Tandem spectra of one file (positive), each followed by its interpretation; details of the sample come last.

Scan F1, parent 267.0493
(119.086 29);
(121.101 20);
(133.101 27);
(143.073 191) [C10H9N+•];
(147.080 25);
(161.096 41);
(175.112 28);
(179.107 21);
(183.102 21);
(189.091 31);
(193.086 21);
(203.107 32);
(207.101 36);
(221.117 42);
(221.991 1000) [C10H9BrN+ (loss of C2H7N)];
(231.138 22);
(249.112 45);
(249.149 26);
(267.049 355) [precursor]
ID: Likely formula C12H15BrN2 ([M+H]+, ion C12H16BrN2+). Class: Indoles and derivatives. (p = 0.97). Observed at 326 s.

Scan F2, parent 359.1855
(81.070 118) [C6H9+];
(93.070 111) [C7H9+];
(95.086 151) [C7H11+];
(105.070 104) [C8H9+];
(107.086 136) [C8H11+];
(109.101 105) [C8H13+];
(119.086 129) [C9H11+];
(121.101 105) [C9H13+];
(133.101 109) [C10H13+];
(145.101 120) [C11H13+];
(157.102 134) [C12H13+];
(161.096 115) [C11H13O+ (loss of C10H14O4)];
(171.117 103) [C13H15+ (loss of C8H12O5)];
(173.097 98) [C12H13O+ (loss of C9H14O4)];
(183.117 98) [C14H15+ (loss of C7H12O5)];
(281.154 126) [C19H21O2+ (loss of C2H6O3)];
(295.169 104) [C20H23O2+ (loss of CH2O2 + H2O)];
(299.165 128) [C19H23O3+ (loss of C2H4O2)];
(313.180 146) [C20H25O3+ (loss of CH2O2)];
(341.175 181) [C21H25O4+ (loss of H2O)];
(341.212 133);
(359.185 1000) [precursor]
ID: Ion formula C21H27O5+; adduct and structure open. (p = 1.00). Observed at 524 s.

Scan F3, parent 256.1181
(122.060 39);
(136.076 68) [C8H10NO+ (loss of C4H8O4)];
(150.055 21);
(164.070 119) [C9H10NO2+ (loss of C3H8O3)];
(168.102 32);
(179.070 22);
(182.081 27);
(192.066 417) [C10H10NO3+ (loss of C2H8O2)];
(196.097 245) [C10H14NO3+ (loss of C2H4O2)];
(224.092 1000) [C11H14NO4+ (loss of CH4O)];
(238.144 28);
(256.115 60) [precursor]
ID: Likely formula C12H17NO5 ([M+H]+, ion C12H18NO5+). (p = 0.94). Observed at 283 s.
Candidates for C12H17NO5 [M+H]+, with the chance of each: COC(=O)CCC1(C)C=C(CC(=O)OC)NC1=O (0.08); COC(=O)C=C1CNC(=O)C1(C)CCC(=O)OC (0.06); COC(=O)CCC1C(=O)NC2(C)OC(=O)CC12C (0.04); none of these (0.82)

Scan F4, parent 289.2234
(84.045 167) [C4H6NO+];
(99.044 98) [C5H7O2+ (loss of C8H22N4O)];
(99.055 104) [C4H7N2O+ (loss of C9H22N2O2)];
(114.128 183) [C7H16N+ (loss of C6H13N3O3)];
(116.082 190) [C4H10N3O+ (loss of C9H19NO2)];
(127.050 208) [C5H7N2O2+ (loss of C8H22N2O)];
(144.077 1000) [C5H10N3O2+ (loss of C8H19NO)];
(145.101 76) [C11H13+ (loss of C2H16N4O3)];
(146.154 156) [C8H20NO+ (loss of C5H9N3O2)];
(157.101 73);
(169.101 71);
(170.154 106) [C10H20NO+ (loss of C3H9N3O2)];
(183.102 88);
(183.117 81);
(187.112 87);
(201.112 190);
(215.107 71);
(229.121 79);
(243.138 117);
(271.135 108);
(272.197 324) [C13H26N3O3+ (loss of NH3)];
(289.225 526) [precursor]
ID: Ion formula probably C13H29N4O3+. (p = 0.52). Observed at 317 s.

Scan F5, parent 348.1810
(81.070 47) [C6H9+];
(91.054 105) [C7H7+];
(95.086 52) [C7H11+];
(105.070 50) [C8H9+];
(107.086 59) [C8H11+];
(109.101 55) [C8H13+];
(119.086 47) [C9H11+];
(133.102 55) [C10H13+];
(174.090 61);
(214.123 731) [C14H16NO+ (loss of C5H10O4)];
(242.118 421) [C15H16NO2+ (loss of C4H10O3)];
(246.149 363) [C15H20NO2+ (loss of C4H6O3)];
(262.145 69) [C15H20NO3+ (loss of C4H6O2)];
(274.144 1000) [C16H20NO3+ (loss of C3H6O2)];
(284.129 269) [C17H18NO3+ (loss of C2H8O2)];
(288.164 52);
(313.180 79);
(316.155 872) [C18H22NO4+ (loss of CH4O)];
(330.176 78);
(331.154 53) [C19H23O5+ (loss of NH3)];
(331.190 107);
(348.184 214) [precursor]
ID: Likely formula C19H25NO5 ([M+H]+, ion C19H26NO5+). (p = 0.96). Observed at 525 s.

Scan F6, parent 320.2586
(81.070 94) [C6H9+];
(83.086 79) [C6H11+];
(93.070 49) [C7H9+];
(95.086 127) [C7H11+];
(107.086 63) [C8H11+];
(109.101 111) [C8H13+];
(121.101 81) [C9H13+ (loss of C11H21NO2)];
(123.117 45) [C9H15+ (loss of C11H19NO2)];
(135.117 88) [C10H15+ (loss of C10H19NO2)];
(147.117 76) [C11H15+ (loss of C9H19NO2)];
(149.133 95) [C11H17+ (loss of C9H17NO2)];
(161.133 78) [C12H17+ (loss of C8H17NO2)];
(163.148 119) [C12H19+ (loss of C8H15NO2)];
(175.148 60) [C13H19+ (loss of C7H15NO2)];
(193.123 42) [C12H17O2+ (loss of C8H17N)];
(207.138 43) [C13H19O2+ (loss of C7H15N)];
(221.154 50) [C14H21O2+ (loss of C6H13N)];
(257.226 363) [C19H29+ (loss of CH5NO2)];
(267.211 270) [C20H27+ (loss of 2 H2O + NH3)];
(285.221 414) [C20H29O+ (loss of H2O + NH3)];
(303.232 169) [C20H31O2+ (loss of NH3)];
(320.258 1000) [precursor]
ID: Ion formula C20H34NO2+; adduct and structure open. (p = 1.00). Observed at 406 s.

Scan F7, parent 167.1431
(79.054 19);
(81.070 67) [C6H9+ (loss of C5H10O)];
(83.086 107) [C6H11+ (loss of C5H8O)];
(84.960 422);
(85.065 678) [C5H9O+ (loss of C6H10)];
(93.070 36) [C7H9+ (loss of C4H10O)];
(95.086 49) [C7H11+ (loss of C4H8O)];
(102.970 85);
(107.049 20);
(107.086 201) [C8H11+ (loss of C3H8O)];
(109.065 20);
(109.101 161) [C8H13+ (loss of C3H6O)];
(111.080 30);
(120.981 43);
(121.101 109) [C9H13+ (loss of C2H6O)];
(123.117 805) [C9H15+ (loss of C2H4O)];
(125.096 31);
(125.986 20);
(143.997 35);
(149.096 20);
(149.133 223) [C11H17+ (loss of H2O)];
(167.143 1000) [precursor]
ID: Ion formula C11H19O+; adduct and structure open. (p = 1.00). Observed at 475 s.
Candidates for C11H18O [M+H]+, with the chance of each: 2,6,6-Trimethyl-1-cyclohexene-1-acetaldehyde, CC1=C(CC=O)C(C)(C)CCC1 (0.24); none of these (0.76)

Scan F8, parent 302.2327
(84.045 68) [C4H6NO+];
(85.029 97) [C4H5O2+];
(88.076 41) [C4H10NO+];
(99.044 141) [C5H7O2+];
(116.071 214) [C5H10NO2+ (loss of C11H22O2)];
(130.086 900) [C6H12NO2+ (loss of C10H20O2)];
(190.107 52) [C8H16NO4+ (loss of C8H16)];
(207.102 24);
(228.196 1000) [C13H26NO2+ (loss of C3H6O2)];
(243.160 27);
(253.107 21);
(267.123 22);
(302.234 891) [precursor]
ID: Ion formula C16H32NO4+; adduct and structure open. (p = 1.00). Observed at 419 s.

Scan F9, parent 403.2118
(81.070 368) [C6H9+];
(93.070 392) [C7H9+];
(95.086 368) [C7H11+];
(105.070 342) [C8H9+];
(107.086 458) [C8H11+];
(109.065 305) [C7H9O+];
(119.086 467) [C9H11+];
(121.101 273) [C9H13+];
(123.080 256) [C8H11O+];
(133.101 359) [C10H13+];
(135.080 294) [C9H11O+];
(145.101 355) [C11H13+];
(147.081 347) [C10H11O+];
(157.101 336) [C12H13+];
(159.117 260) [C12H15+];
(161.097 283) [C11H13O+];
(173.097 306) [C12H13O+];
(325.180 285) [C21H25O3+ (loss of C2H6O3)];
(339.196 334) [C22H27O3+ (loss of CH2O2 + H2O)];
(357.207 309) [C22H29O4+ (loss of CH2O2)];
(385.201 610) [C23H29O5+ (loss of H2O)];
(403.212 1000) [precursor]
ID: Ion formula C23H31O6+; adduct and structure open. (p = 1.00). Observed at 529 s.

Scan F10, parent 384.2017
(117.055 365) [C5H9O3+];
(117.091 262) [C6H13O2+];
(131.070 1000) [C6H11O3+];
(229.158 268) [C16H21O+ (loss of C3H9NO6)];
(231.175 241) [C16H23O+ (loss of C3H7NO6)];
(243.138 370) [C16H19O2+ (loss of C3H11NO5)];
(257.154 234) [C17H21O2+ (loss of C2H9NO5)];
(271.133 223) [C17H19O3+ (loss of C2H11NO4)];
(285.149 380) [C18H21O3+ (loss of CH9NO4)];
(289.108 223) [C16H17O5+ (loss of C3H13NO2)];
(289.144 260) [C17H21O4+ (loss of C2H9NO3)];
(303.123 292) [C17H19O5+ (loss of C2H11NO2)];
(303.160 935) [C18H23O4+ (loss of CH7NO3)];
(307.155 199) [C17H23O5+ (loss of C2H7NO2)];
(321.134 250) [C17H21O6+ (loss of C2H9NO)];
(321.170 979) [C18H25O5+ (loss of CH5NO2)];
(331.154 941) [C19H23O5+ (loss of 2 H2O + NH3)];
(349.128 412);
(349.166 856) [C19H25O6+ (loss of H2O + NH3)];
(366.229 344);
(367.138 357);
(367.177 490)
ID: Likely formula C19H26O7 ([M+NH4]+, ion C19H30NO7+). (p = 0.94). Observed at 365 s.

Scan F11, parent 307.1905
(95.086 309) [C7H11+];
(97.065 297) [C6H9O+];
(109.065 236) [C7H9O+ (loss of C11H18O3)];
(113.096 491);
(119.086 274) [C9H11+ (loss of C9H16O4)];
(133.101 285) [C10H13+ (loss of C8H14O4)];
(145.101 357) [C11H13+ (loss of C7H14O4)];
(155.107 1000) [C9H15O2+ (loss of C9H12O2)];
(159.117 371) [C12H15+ (loss of C6H12O4)];
(173.096 249) [C12H13O+ (loss of C6H14O3)];
(173.133 252);
(187.112 363) [C13H15O+ (loss of C5H12O3)];
(201.128 258) [C14H17O+ (loss of C4H10O3)];
(229.123 338) [C15H17O2+ (loss of C3H10O2)];
(229.159 294) [C16H21O+ (loss of C2H6O3)];
(243.174 263) [C17H23O+ (loss of CH2O2 + H2O)];
(247.133 410) [C15H19O3+ (loss of C3H8O)];
(261.185 258) [C17H25O2+ (loss of CH2O2)];
(271.169 342) [C18H23O2+ (loss of 2 H2O)];
(289.144 272);
(289.180 607) [C18H25O3+ (loss of H2O)];
(307.191 503) [precursor]
ID: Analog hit: Damsin | C=C1C(=O)OC2C1CCC(C)C1CCC(=O)C12C | [M+H]+ | delta +58.0419 | +C3H6O. Ion C18H27O4+, neutral C18H26O4. The formula is firmer than the structure. Observed at 495 s.

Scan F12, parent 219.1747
(105.070 31) [C8H9+ (loss of C7H14O)];
(107.086 31) [C8H11+ (loss of C7H12O)];
(117.070 21) [C9H9+ (loss of C6H14O)];
(119.086 32) [C9H11+ (loss of C6H12O)];
(121.065 24) [C8H9O+ (loss of C7H14)];
(121.101 27) [C9H13+ (loss of C6H10O)];
(131.086 42) [C10H11+ (loss of C5H12O)];
(133.101 31) [C10H13+ (loss of C5H10O)];
(135.080 32) [C9H11O+ (loss of C6H12)];
(145.065 39);
(145.101 42) [C11H13+ (loss of C4H10O)];
(159.081 39);
(159.117 59) [C12H15+ (loss of C3H8O)];
(161.096 23) [C11H13O+ (loss of C4H10)];
(163.076 53);
(173.096 28);
(173.133 43) [C13H17+ (loss of C2H6O)];
(177.127 27) [C12H17O+ (loss of C3H6)];
(201.091 29);
(201.128 26);
(203.143 193) [C14H19O+ (loss of CH4)];
(219.175 1000) [precursor]
ID: Ion formula C15H23O+; adduct and structure open. (p = 0.99). Observed at 541 s.

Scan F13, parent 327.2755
(93.070 27) [C7H9+];
(107.085 27) [C8H11+];
(116.107 24) [C6H14NO+];
(119.086 26) [C9H11+];
(140.143 39) [C9H18N+ (loss of C8H17N3O2)];
(152.143 224) [C10H18N+ (loss of C7H17N3O2)];
(153.127 41) [C10H17O+ (loss of C7H18N4O)];
(161.096 30) [C11H13O+ (loss of C6H22N4O)];
(170.154 161) [C10H20NO+ (loss of C7H15N3O)];
(189.091 27);
(194.166 38) [C11H20N3+ (loss of C6H15NO2)];
(195.149 64) [C11H19N2O+ (loss of C6H16N2O)];
(207.101 24);
(212.176 388) [C11H22N3O+ (loss of C6H13NO)];
(249.110 24);
(250.217 95) [C16H28NO+ (loss of CH7N3O)];
(267.243 110) [C16H31N2O+ (loss of CH4N2O)];
(268.227 162) [C16H30NO2+ (loss of CH5N3)];
(292.238 30) [C17H30N3O+ (loss of H2O + NH3)];
(293.222 51);
(310.249 155) [C17H32N3O2+ (loss of NH3)];
(327.276 1000) [precursor]
ID: Likely formula C17H34N4O2 ([M+H]+, ion C17H35N4O2+). (p = 0.95). Observed at 434 s.

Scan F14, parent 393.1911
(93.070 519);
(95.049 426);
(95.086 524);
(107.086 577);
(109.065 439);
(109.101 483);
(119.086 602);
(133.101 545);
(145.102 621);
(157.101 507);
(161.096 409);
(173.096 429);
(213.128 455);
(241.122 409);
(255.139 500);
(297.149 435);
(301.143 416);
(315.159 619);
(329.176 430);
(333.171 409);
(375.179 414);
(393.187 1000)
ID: Unassigned. Observed at 512 s.

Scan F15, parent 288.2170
(84.045 83) [C4H6NO+];
(85.029 474) [C4H5O2+];
(102.055 136) [C4H8NO2+ (loss of C11H22O2)];
(111.080 83) [C7H11O+ (loss of C8H19NO3)];
(116.071 728) [C5H10NO2+ (loss of C10H20O2)];
(128.082 626);
(128.143 71) [C8H18N+ (loss of C7H12O4)];
(129.086 329);
(129.147 94);
(130.086 389) [C6H12NO2+ (loss of C9H18O2)];
(160.170 95) [C9H22NO+ (loss of C6H8O3)];
(161.173 160);
(176.092 82) [C7H14NO4+ (loss of C8H16)];
(193.086 74);
(197.173 127);
(214.180 735) [C12H24NO2+ (loss of C3H6O2)];
(228.196 535) [C13H26NO2+ (loss of C2H4O2)];
(229.143 89) [C12H21O4+ (loss of C3H9N)];
(229.199 89);
(239.091 72);
(239.195 64);
(288.218 1000) [precursor]
ID: Ion formula C15H30NO4+; adduct and structure open. (p = 0.99). Observed at 363 s.

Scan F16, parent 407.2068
(81.070 737) [C6H9+];
(93.070 788) [C7H9+];
(95.086 713) [C7H11+];
(105.070 688) [C8H9+];
(107.086 1000) [C8H11+];
(109.065 662) [C7H9O+];
(109.101 688) [C8H13+];
(119.086 848) [C9H11+];
(121.101 784) [C9H13+];
(133.101 786) [C10H13+];
(145.101 839) [C11H13+];
(157.101 710) [C12H13+];
(159.117 726) [C12H15+];
(161.096 747) [C11H13O+];
(187.112 698) [C13H15O+];
(241.124 686);
(269.120 678);
(269.154 913) [C18H21O2+ (loss of C4H10O5)];
(311.165 713) [C20H23O3+ (loss of C2H8O4)];
(329.174 718);
(343.191 949) [C21H27O4+ (loss of CH2O2 + H2O)];
(389.198 836)
ID: Likely formula C22H30O7 ([M+H]+, ion C22H31O7+). (p = 0.90). Observed at 457 s.

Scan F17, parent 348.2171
(81.070 17) [C6H9+];
(93.070 16) [C7H9+];
(95.086 19) [C7H11+];
(107.086 24) [C8H11+];
(109.065 17) [C7H9O+];
(124.112 27) [C8H14N+];
(154.086 16) [C8H12NO2+ (loss of C12H18O2)];
(193.086 16) [C11H13O3+ (loss of C9H17NO)];
(235.096 21) [C13H15O4+ (loss of C7H15N)];
(253.107 29);
(267.123 22);
(281.102 22);
(295.118 21);
(302.142 24);
(307.128 29);
(312.290 22);
(313.128 37);
(316.191 265) [C19H26NO3+ (loss of CH4O)];
(330.134 42);
(330.171 29);
(330.207 79) [C20H28NO3+ (loss of H2O)];
(348.217 1000) [precursor]
ID: Ion formula C20H30NO4+; adduct and structure open. (p = 0.98). Observed at 301 s.

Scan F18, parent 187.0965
(79.054 57) [C6H7+ (loss of C3H8O4)];
(81.070 333) [C6H9+ (loss of C3H6O4)];
(99.081 25);
(109.065 797) [C7H9O+ (loss of C2H6O3)];
(127.075 1000) [C7H11O2+ (loss of C2H4O2)];
(145.086 27)
ID: Ion formula C9H15O4+; adduct and structure open. (p = 1.00). Observed at 323 s.

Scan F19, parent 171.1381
(81.070 32) [C6H9+ (loss of C4H10O2)];
(83.086 124) [C6H11+ (loss of C4H8O2)];
(88.953 30);
(89.071 19);
(93.070 35) [C7H9+ (loss of C3H10O2)];
(95.086 38) [C7H11+ (loss of C3H8O2)];
(97.065 46) [C6H9O+ (loss of C4H10O)];
(97.101 49) [C7H13+ (loss of C3H6O2)];
(107.086 38) [C8H11+ (loss of C2H8O2)];
(109.101 81) [C8H13+ (loss of C2H6O2)];
(111.044 23);
(111.081 109) [C7H11O+ (loss of C3H8O)];
(111.117 19) [C8H15+ (loss of C2H4O2)];
(115.075 21) [C6H11O2+ (loss of C4H8)];
(125.133 55) [C9H17+ (loss of CH2O2)];
(127.112 41) [C8H15O+ (loss of C2H4O)];
(135.117 56) [C10H15+ (loss of 2 H2O)];
(143.086 30);
(148.019 18);
(153.128 63) [C10H17O+ (loss of H2O)];
(156.094 36);
(171.138 1000) [precursor]
ID: Ion formula C10H19O2+; adduct and structure open. Class: Lactones. (p = 1.00). Observed at 540 s.

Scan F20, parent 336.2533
(81.070 76) [C6H9+];
(83.086 75) [C6H11+];
(95.085 70) [C7H11+];
(107.085 89) [C8H11+];
(109.101 98) [C8H13+];
(121.101 76) [C9H13+];
(135.117 123) [C10H15+];
(145.101 131) [C11H13+ (loss of C9H21NO3)];
(147.117 126) [C11H15+ (loss of C9H19NO3)];
(149.132 84) [C11H17+ (loss of C9H17NO3)];
(159.117 111) [C12H15+ (loss of C8H19NO3)];
(161.132 101) [C12H17+ (loss of C8H17NO3)];
(173.132 109) [C13H17+ (loss of C7H17NO3)];
(191.107 95) [C12H15O2+ (loss of C8H19NO)];
(205.122 104) [C13H17O2+ (loss of C7H17NO)];
(219.138 135) [C14H19O2+ (loss of C6H15NO)];
(255.211 769) [C19H27+ (loss of CH7NO3)];
(273.221 97) [C19H29O+ (loss of CH5NO2)];
(283.206 234) [C20H27O+ (loss of 2 H2O + NH3)];
(301.216 910) [C20H29O2+ (loss of H2O + NH3)];
(318.170 231);
(336.253 1000) [precursor]
ID: Ion formula C20H34NO3+; adduct and structure open. (p = 1.00). Observed at 356 s.

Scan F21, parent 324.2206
(81.070 188) [C6H9+];
(83.086 62) [C6H11+];
(89.060 49);
(95.086 214) [C7H11+];
(97.101 49) [C7H13+];
(105.996 103) [C2H4NO2S+];
(107.086 36);
(109.101 117) [C8H13+];
(121.101 41) [C9H13+];
(123.117 57) [C9H15+];
(124.006 725) [C2H6NO3S+];
(215.107 35);
(215.143 37);
(224.238 123) [C15H30N+ (loss of H4O4S)];
(247.133 33);
(261.185 31);
(275.127 32);
(289.180 101);
(306.210 1000) [C15H32NO3S+ (loss of H2O)];
(307.154 42);
(307.191 118);
(324.221 272) [precursor]
ID: Likely formula C15H33NO4S ([M+H]+, ion C15H34NO4S+). Class: Organic sulfonic acids and derivatives. (p = 0.96). Observed at 535 s.
Candidates for C15H33NO4S [M+H]+, with the chance of each: CCCCCCCCCCCCC(O)C(N)CS(=O)(=O)O (in silico) (0.13); CC(C)CCCCCCCCCC(O)C(N)CS(=O)(=O)O (in silico) (0.03); none of these (0.84)

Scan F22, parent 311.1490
(81.070 151) [C6H9+];
(83.049 172) [C5H7O+];
(95.086 171) [C7H11+];
(97.065 150) [C6H9O+];
(107.086 166) [C8H11+];
(109.101 232);
(119.086 125) [C9H11+ (loss of C7H12O6)];
(121.101 133) [C9H13+ (loss of C7H10O6)];
(159.117 141) [C12H15+ (loss of C4H8O6)];
(173.096 165) [C12H13O+ (loss of C4H10O5)];
(187.112 297) [C13H15O+ (loss of C3H8O5)];
(191.107 229) [C12H15O2+ (loss of C4H8O4)];
(205.122 515) [C13H17O2+ (loss of C3H6O4)];
(215.107 277) [C14H15O2+ (loss of C2H8O4)];
(233.117 943) [C14H17O3+ (loss of C2H6O3)];
(237.168 146);
(247.133 156) [C15H19O3+ (loss of CH2O2 + H2O)];
(251.127 181);
(261.112 139) [C15H17O4+ (loss of CH6O2)];
(265.143 1000) [C15H21O4+ (loss of CH2O2)];
(293.139 162) [C16H21O5+ (loss of H2O)];
(311.149 284) [precursor]
ID: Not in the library, but it fragments like a known compound (COC(=O)C1=CC(O)C23OOC1CC2(C)CCC3C(C)C) offset by +13.9793 = +O -H2. That gives C16H22O6 ([M+H]+). The scaffold is a hypothesis. Observed at 393 s.

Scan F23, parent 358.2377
(201.151 5);
(214.159 81) [C15H20N+ (loss of C7H12O3)];
(229.183 110) [C16H23N+•];
(230.190 5) [C16H24N+ (loss of C6H8O3)];
(256.206 109) [C18H26N+ (loss of C4H6O3)];
(309.134 5);
(323.148 5);
(323.185 14);
(330.243 8) [C21H32NO2+ (loss of CO)];
(358.238 1000) [precursor]
ID: Ion formula probably C22H32NO3+. (p = 0.82). Observed at 428 s.

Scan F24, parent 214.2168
(81.070 154) [C6H9+ (loss of C7H19NO)];
(83.086 93) [C6H11+ (loss of C7H17NO)];
(85.065 9) [C5H9O+ (loss of C8H19N)];
(85.101 6);
(88.076 8) [C4H10NO+ (loss of C9H18)];
(93.070 6);
(95.086 205) [C7H11+ (loss of C6H17NO)];
(97.101 63) [C7H13+ (loss of C6H15NO)];
(109.101 96) [C8H13+ (loss of C5H15NO)];
(111.117 5);
(123.117 32);
(131.930 9);
(137.133 7);
(149.940 19);
(172.170 29) [C10H22NO+ (loss of C3H6)];
(173.173 116);
(184.207 6);
(196.206 44) [C13H26N+ (loss of H2O)];
(197.190 5);
(214.217 1000) [precursor]
ID: Likely formula C13H27NO ([M+H]+, ion C13H28NO+). (p = 0.96). Observed at 542 s.
Candidates for C13H27NO [M+H]+, with the chance of each: 2-aminotridec-4-en-1-ol, CCCCCCCCC=CCC(N)CO (0.23); 13-aminotridecan-2-one, CC(=O)CCCCCCCCCCCN (0.13); 11-(oxiran-2-yl)undecan-1-amine, NCCCCCCCCCCCC1CO1 (0.08); none of these (0.56)

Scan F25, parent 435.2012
(81.070 605) [C6H9+];
(83.049 589) [C5H7O+];
(93.070 730) [C7H9+];
(95.086 752) [C7H11+];
(107.086 946) [C8H11+];
(109.065 819) [C7H9O+];
(119.086 1000) [C9H11+];
(121.101 664) [C9H13+];
(123.080 675) [C8H11O+];
(133.101 656) [C10H13+];
(135.081 703) [C9H11O+];
(149.096 639) [C10H13O+];
(149.133 672) [C11H17+];
(157.101 611) [C12H13+];
(159.117 728) [C12H15+];
(161.096 613) [C11H13O+];
(171.117 639) [C13H15+];
(173.096 652) [C12H13O+];
(339.160 655) [C21H23O4+ (loss of C2H8O4)];
(353.174 604) [C22H25O4+ (loss of CH6O4)];
(371.186 725) [C22H27O5+ (loss of CH2O2 + H2O)];
(417.191 768) [C23H29O7+ (loss of H2O)]
ID: Ion formula C23H31O8+; adduct and structure open. (p = 0.99). Observed at 421 s.

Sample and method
Source given for the study: environmental samples
MS platform: Q Exactive
Preparation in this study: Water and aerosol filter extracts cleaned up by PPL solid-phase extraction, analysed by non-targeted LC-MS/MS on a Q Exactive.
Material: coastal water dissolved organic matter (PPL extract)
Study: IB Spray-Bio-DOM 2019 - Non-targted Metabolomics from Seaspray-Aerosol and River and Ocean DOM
